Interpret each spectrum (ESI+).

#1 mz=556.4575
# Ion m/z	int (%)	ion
81.071	22	C6H9+
83.086	19	C6H11+
95.086	20	C7H11+
97.102	17	C7H13+
147.117	15	C11H15+
149.133	30	C11H17+
167.143	20	C11H19O+
245.175	100	C13H25O4+
245.226	37	C18H29+
263.237	37	C18H31O+
Call: Ion formula probably C32H62NO6+. Estimated probability 0.78. RT 11.2 min.

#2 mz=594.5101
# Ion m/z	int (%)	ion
81.071	96	C6H9+
83.086	35	C6H11+
93.071	38	C7H9+
95.086	100	C7H11+
109.102	63	C8H13+
121.102	49	C9H13+
123.117	38	C9H15+
135.117	39	C10H15+
279.232	94	C18H31O2+
559.473	35	C36H63O4+ loss of H2O + NH3
Call: Ion C36H68NO5+, likely [M+NH4]+ of C36H64O5; structure open. Estimated probability 0.83. RT 11.3 min.

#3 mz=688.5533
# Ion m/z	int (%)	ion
81.071	13	C6H9+
95.086	13	C7H11+
147.117	12	C11H15+
159.117	21	C12H15+
161.133	11	C12H17+
319.242	11	C24H31+
337.253	33	C24H33O+
355.264	100	C24H35O2+
373.274	30	C24H37O3+
391.284	14	C24H39O4+
Call: Ion C42H74NO6+, likely [M+NH4]+ of C42H70O6; structure open. Likely class: Steroids and steroid derivatives. Estimated probability 0.98. RT 11.3 min.
Candidates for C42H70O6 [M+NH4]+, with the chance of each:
  24% cholic acid-C18:2, CCCCCC=CCC=CCCCCCCCC(=O)OC1CCC2(C)C(C1)CC(O)C1C2CC(O)C2(C)C(C(C)CCC(=O)O)CCC12
  76% other

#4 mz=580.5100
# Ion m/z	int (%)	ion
81.071	26	C6H9+
83.086	17	C6H11+
85.102	100	C6H13+
89.060	27
95.086	29	C7H11+
97.102	20	C7H13+
109.102	20	C8H13+
117.091	36	C6H13O2+
255.269	17	C17H35O+
313.310	24	C20H41O2+
Call: Formula only (level 4): ion C39H66NO2+; adduct uncertain. RT 11.4 min.

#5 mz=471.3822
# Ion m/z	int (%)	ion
147.081	6	C10H11O+
165.091	30	C10H13O2+
205.123	12	C13H17O2+
207.102	100	C12H15O3+
247.133	28	C15H19O3+
471.381	9	C31H51O3+ precursor
Call: Ion formula C31H51O3+; adduct and structure open. Likely class: Prenol lipids. Estimated probability 1.00. RT 11.3 min.

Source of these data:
Species: Mus musculus
Mass spectrometer: Q Exactive
Preparation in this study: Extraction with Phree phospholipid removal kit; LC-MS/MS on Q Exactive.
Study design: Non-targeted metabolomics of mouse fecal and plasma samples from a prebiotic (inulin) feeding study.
Treatment: inulin prebiotic
Material: feces
Extract: Phree phospholipid removal kit
Title: Plasma and Fecal Samples
